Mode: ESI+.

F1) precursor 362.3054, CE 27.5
74.0972: 1.000 <C4H12N+>
165.1275: 0.864 <C11H17O+>
57.0708: 0.474 <C4H9+>
362.3055: 0.289 <C23H40NO2+ (precursor)>
264.2316: 0.262
109.0652: 0.246 <C7H9O+>
72.0816: 0.163 <C4H10N+>
95.0861: 0.163 <C7H11+>
93.0704: 0.161 <C7H9+>
210.1857: 0.149 <C13H24NO+>
81.0707: 0.147 <C6H9+>
69.0707: 0.143 <C5H9+>
131.0857: 0.111 <C10H11+>
88.0763: 0.109 <C4H10NO+>
Identity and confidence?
Composition C23H40NO2+; not identified further.

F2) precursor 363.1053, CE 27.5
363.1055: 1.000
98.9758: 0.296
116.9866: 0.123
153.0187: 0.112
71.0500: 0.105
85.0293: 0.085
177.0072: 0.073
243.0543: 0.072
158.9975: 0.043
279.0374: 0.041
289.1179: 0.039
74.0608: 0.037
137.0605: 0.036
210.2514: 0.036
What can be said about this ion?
No annotation.

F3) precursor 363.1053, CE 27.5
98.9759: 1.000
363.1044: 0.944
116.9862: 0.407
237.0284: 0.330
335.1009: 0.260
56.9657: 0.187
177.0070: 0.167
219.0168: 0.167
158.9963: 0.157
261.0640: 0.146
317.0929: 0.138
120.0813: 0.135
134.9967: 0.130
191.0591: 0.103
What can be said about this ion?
Not annotated.

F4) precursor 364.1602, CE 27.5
202.1073: 1.000 <C9H16NO4+>
90.0555: 0.507 <C3H8NO2+>
220.1180: 0.371 <C9H18NO5+>
184.0968: 0.351 <C9H14NO3+>
109.0288: 0.312 <C6H5O2+>
328.1388: 0.312 <C15H22NO7+>
72.0452: 0.305 <C3H6NO+>
124.0760: 0.305 <C7H10NO+>
98.0242: 0.242 <C4H4NO2+>
116.0345: 0.223 <C4H6NO3+>
81.0342: 0.206 <C5H5O+>
234.0975: 0.181 <C9H16NO6+>
142.0865: 0.177 <C7H12NO2+>
69.0344: 0.162 <C4H5O+>
What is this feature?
Composition C15H26NO9+; not identified further.

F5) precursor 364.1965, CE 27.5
121.1015: 1.000 <C9H13+>
93.0704: 0.661 <C7H9+>
167.1059: 0.436
109.1016: 0.355 <C8H13+>
120.0812: 0.297
107.0860: 0.280 <C8H11+>
137.0960: 0.279 <C9H13O+>
155.1067: 0.249 <C9H15O2+>
149.0959: 0.239 <C10H13O+>
110.0711: 0.231
72.0816: 0.185
85.0289: 0.181 <C4H5O2+>
81.0707: 0.172 <C6H9+>
91.0547: 0.172 <C7H7+>
What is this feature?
Composition C16H30NO8+; not identified further.

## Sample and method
Study organism: Persicaria chinensis
MS platform: Q Exactive
Data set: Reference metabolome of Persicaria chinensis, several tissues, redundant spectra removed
